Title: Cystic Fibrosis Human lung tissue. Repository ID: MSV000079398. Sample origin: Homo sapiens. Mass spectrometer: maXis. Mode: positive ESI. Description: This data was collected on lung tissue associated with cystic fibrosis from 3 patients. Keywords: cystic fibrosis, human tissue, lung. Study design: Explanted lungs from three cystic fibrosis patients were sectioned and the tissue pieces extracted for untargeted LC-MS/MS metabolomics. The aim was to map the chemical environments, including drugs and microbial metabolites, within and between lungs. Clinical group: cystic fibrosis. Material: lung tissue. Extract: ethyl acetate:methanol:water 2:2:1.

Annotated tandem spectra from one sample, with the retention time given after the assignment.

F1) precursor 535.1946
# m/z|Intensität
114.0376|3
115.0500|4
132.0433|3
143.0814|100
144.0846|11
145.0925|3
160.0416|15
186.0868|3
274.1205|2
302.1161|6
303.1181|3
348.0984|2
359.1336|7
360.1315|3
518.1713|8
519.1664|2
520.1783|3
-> Neutral formula C23H27N5O7S ([M+NH4]+); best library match piperacillin, SMILES CCN1CCN(C(=O)NC(C(=O)NC2C(=O)N3C2SC(C)(C)C3C(=O)O)c2ccccc2)C(=O)C1=O. Elutes at 5.0 min.
Peak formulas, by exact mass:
114.0376 = C5H8NS+
115.0500 = C4H7N2O2+
143.0814 = C6H11N2O2+ (*N1CCN(CC)C(=O)C1=O)
186.0868 = C7H12N3O3+ (*NC(=O)N1CCN(CC)C(=O)C1=O)

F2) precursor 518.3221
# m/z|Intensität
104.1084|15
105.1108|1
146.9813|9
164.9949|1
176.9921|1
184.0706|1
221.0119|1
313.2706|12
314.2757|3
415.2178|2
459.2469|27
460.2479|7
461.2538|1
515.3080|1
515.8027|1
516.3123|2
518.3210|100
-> Lipid LPC 16:0 (C24H50NO7P, [M+Na]+); chains and positions are not fixed. Elutes at 7.8 min.
Peak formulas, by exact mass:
104.1084 = C5H14NO+
459.2469 = C21H41NaO7P+ (C3H9N lost)
518.3210 = C24H50NNaO7P+ precursor

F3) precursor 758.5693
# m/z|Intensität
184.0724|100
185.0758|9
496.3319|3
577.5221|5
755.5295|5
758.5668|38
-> Lipid: PC 34:2 (C42H80NO8P, [M+H]+). Elutes at 8.3 min.

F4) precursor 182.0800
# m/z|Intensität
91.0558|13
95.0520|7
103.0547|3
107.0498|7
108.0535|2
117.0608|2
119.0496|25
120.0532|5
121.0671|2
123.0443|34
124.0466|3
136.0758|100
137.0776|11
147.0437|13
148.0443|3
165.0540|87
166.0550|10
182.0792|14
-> Ion formula C9H12NO3+; adduct and structure open. Elutes at 0.5 min.
Peak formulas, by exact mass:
107.0498 = C7H7O+ (C2H5NO2 lost)
119.0496 = C8H7O+ (CH5NO2 lost)
123.0443 = C7H7O2+ (C2H5NO lost)
136.0758 = C8H10NO+ (CH2O2 lost)
147.0437 = C9H7O2+ (H2O + NH3 lost)
165.0540 = C9H9O3+ (NH3 lost)
182.0792 = C9H12NO3+ precursor

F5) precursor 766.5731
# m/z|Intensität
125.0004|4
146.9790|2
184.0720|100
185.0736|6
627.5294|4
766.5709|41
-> Ion formula C44H81NO7P+; adduct and structure open. Elutes at 10.5 min.

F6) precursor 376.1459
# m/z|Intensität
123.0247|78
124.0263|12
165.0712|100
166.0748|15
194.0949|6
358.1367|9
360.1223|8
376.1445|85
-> Level 2: Haloperidol | C21H23ClFNO2 | [M+H]+ | O=C(CCCN1CCC(O)(c2ccc(Cl)cc2)CC1)c1ccc(F)cc1. Elutes at 5.2 min.
Peak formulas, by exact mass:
123.0247 = C7H4FO+ (*C(=O)c1ccc(F)cc1)
358.1367 = C21H22ClFNO+ (H2O lost)
376.1445 = C21H24ClFNO2+ precursor

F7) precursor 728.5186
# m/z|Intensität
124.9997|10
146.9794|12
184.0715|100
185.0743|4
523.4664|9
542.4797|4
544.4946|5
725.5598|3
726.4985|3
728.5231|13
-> Ion formula C38H76NNaO8P+; adduct and structure open. This ion alone may not settle the call. Elutes at 10.4 min.

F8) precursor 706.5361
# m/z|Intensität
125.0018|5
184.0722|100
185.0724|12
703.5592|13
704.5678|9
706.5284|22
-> Level 3: PC 30:0 | C38H76NO8P | [M+H]+. Only the total of carbons and double bonds is known. Elutes at 9.0 min.

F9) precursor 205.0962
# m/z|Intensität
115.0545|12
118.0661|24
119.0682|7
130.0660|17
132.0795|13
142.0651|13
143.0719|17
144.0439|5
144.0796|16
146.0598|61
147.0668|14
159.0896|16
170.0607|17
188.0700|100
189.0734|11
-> C11H12N2O2, seen as [M+H]+. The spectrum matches Tryptophan, NC(Cc1c[nH]c2ccccc12)C(=O)O (MSI level 2). Elutes at 1.9 min.
Peak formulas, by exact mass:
115.0545 = C9H7+ (C2H6N2O2 lost)
118.0661 = C8H8N+ (*c1c[nH]c2ccccc12)
130.0660 = C9H8N+ indolylmethyl (quinolinium)
132.0795 = C9H10N+ (*Cc1c[nH]c2ccccc12)
142.0651 = C10H8N+ (CH5NO2 lost)
144.0796 = C10H10N+ (CH3NO2 lost)
146.0598 = C9H8NO+ (C2H5NO lost)
170.0607 = C11H8NO+ (H2O + NH3 lost)
188.0700 = C11H10NO2+ (NH3 lost)

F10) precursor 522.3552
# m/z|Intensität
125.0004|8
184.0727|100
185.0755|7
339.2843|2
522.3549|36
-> Ion formula C26H53NO7P+; adduct and structure open. Elutes at 7.8 min.

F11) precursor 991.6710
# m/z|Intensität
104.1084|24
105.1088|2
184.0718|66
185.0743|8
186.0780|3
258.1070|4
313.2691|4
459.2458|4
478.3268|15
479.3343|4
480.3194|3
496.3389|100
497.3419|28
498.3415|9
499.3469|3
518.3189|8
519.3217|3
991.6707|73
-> Ion formula C48H101N2O14P2+; adduct and structure open. Elutes at 7.8 min.
Peak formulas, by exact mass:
104.1084 = C5H14NO+
991.6707 = C48H101N2O14P2+ precursor

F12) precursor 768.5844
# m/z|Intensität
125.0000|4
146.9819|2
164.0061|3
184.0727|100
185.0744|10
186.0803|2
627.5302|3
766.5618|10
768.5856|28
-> Lipid PC O-36:4 (C44H82NO7P, [M+H]+); chains and positions are not fixed. Elutes at 11.0 min.

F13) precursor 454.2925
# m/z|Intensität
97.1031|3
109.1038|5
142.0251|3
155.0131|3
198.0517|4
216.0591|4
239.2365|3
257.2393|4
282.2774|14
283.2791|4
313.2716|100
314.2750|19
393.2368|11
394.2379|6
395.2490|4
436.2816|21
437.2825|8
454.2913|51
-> lysophosphatidylethanolamine; LPE 16:0; C21H44NO7P; [M+H]+. Elutes at 7.7 min.
Peak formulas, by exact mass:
282.2774 = C18H36NO+
313.2716 = C19H37O3+
436.2816 = C21H43NO6P+ (H2O lost)
454.2913 = C21H45NO7P+ precursor

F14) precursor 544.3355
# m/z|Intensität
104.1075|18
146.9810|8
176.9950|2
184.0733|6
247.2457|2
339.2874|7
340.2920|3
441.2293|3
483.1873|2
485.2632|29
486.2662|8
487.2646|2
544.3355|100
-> Likely formula C26H52NO7P ([M+Na]+, ion C26H52NNaO7P+). Elutes at 7.9 min.
Peak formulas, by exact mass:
104.1075 = C5H14NO+
485.2632 = C23H43NaO7P+ (C3H9N lost)
544.3355 = C26H52NNaO7P+ precursor

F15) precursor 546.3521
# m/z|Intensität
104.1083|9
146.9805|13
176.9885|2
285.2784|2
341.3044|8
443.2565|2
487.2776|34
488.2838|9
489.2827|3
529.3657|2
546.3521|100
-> LPC 18:0, C26H54NO7P, [M+Na]+ (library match). The spectrum gives chain length, not branching or attachment site. Elutes at 8.5 min.
Peak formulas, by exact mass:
104.1083 = C5H14NO+
341.3044 = C21H41O3+
487.2776 = C23H45NaO7P+ (C3H9N lost)
546.3521 = C26H54NNaO7P+ precursor

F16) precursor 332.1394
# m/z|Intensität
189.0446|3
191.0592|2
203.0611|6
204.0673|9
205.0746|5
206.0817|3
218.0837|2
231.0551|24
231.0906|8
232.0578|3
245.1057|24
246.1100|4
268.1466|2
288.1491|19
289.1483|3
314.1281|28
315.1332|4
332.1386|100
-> Likely formula C17H18FN3O3 ([M+H]+, ion C17H19FN3O3+). Elutes at 3.5 min.
Peak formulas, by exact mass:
189.0446 = C10H6FN2O+
204.0673 = C11H10NO3+
205.0746 = C14H9N2+
206.0817 = C11H12NO3+
231.0551 = C12H8FN2O2+
231.0906 = C16H11N2+
245.1057 = C17H13N2+ (H6FNO3 lost)
288.1491 = C16H19FN3O+ (CO2 lost)
314.1281 = C17H17FN3O2+ (H2O lost)
332.1386 = C17H19FN3O3+ precursor

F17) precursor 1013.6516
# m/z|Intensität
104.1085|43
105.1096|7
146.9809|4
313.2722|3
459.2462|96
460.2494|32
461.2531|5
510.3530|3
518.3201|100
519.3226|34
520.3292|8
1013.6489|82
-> Ion formula C48H100N2NaO14P2+; adduct and structure open. Elutes at 7.8 min.
Peak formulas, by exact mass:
104.1085 = C5H14NO+
1013.6489 = C48H100N2NaO14P2+ precursor

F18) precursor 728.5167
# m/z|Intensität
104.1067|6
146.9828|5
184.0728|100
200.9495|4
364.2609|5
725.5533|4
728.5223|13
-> Likely formula C40H74NO8P ([M+H]+, ion C40H75NO8P+). Elutes at 11.0 min.
Peak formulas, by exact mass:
104.1067 = C5H14NO+
728.5223 = C40H75NO8P+ precursor

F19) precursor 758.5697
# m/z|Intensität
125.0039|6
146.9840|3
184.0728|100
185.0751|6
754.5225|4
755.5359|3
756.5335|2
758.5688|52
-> Lipid PC 34:2 (C42H80NO8P, [M+H]+); chains and positions are not fixed. Elutes at 8.8 min.

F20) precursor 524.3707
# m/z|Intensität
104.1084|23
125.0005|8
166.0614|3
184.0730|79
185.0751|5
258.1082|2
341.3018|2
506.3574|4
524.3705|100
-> Level 3: LPC 18:0 | C26H54NO7P | [M+H]+. Elutes at 8.5 min.
Peak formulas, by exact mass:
104.1084 = C5H14NO+
506.3574 = C26H53NO6P+ (H2O lost)
524.3705 = C26H55NO7P+ precursor

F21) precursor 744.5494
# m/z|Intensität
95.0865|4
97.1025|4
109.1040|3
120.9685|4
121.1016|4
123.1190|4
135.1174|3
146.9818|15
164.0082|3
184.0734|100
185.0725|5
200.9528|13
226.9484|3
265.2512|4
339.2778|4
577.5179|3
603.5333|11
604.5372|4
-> Ion formula C41H79NO8P+; adduct and structure open. Elutes at 10.7 min.
Peak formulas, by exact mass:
121.1016 = C9H13+
603.5333 = C39H71O4+

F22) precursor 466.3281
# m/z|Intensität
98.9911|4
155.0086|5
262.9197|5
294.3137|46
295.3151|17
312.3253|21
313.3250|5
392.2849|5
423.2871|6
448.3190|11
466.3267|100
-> Likely formula C23H48NO6P ([M+H]+, ion C23H49NO6P+). Elutes at 8.7 min.
Possible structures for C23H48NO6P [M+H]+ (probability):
CCCCCCCCC=CCCCCCCCCNCCOP(=O)(O)OCC(O)CO (in silico), p=0.09
not listed, p=0.91
Peak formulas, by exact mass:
294.3137 = C20H40N+
312.3253 = C20H42NO+
423.2871 = C21H44O6P+ (C2H5N lost)
448.3190 = C23H47NO5P+ (H2O lost)
466.3267 = C23H49NO6P+ precursor

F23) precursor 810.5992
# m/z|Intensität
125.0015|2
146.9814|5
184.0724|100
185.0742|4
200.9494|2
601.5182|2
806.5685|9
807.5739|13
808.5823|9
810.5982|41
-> Likely formula C46H84NO8P ([M+H]+, ion C46H85NO8P+). Elutes at 11.1 min.
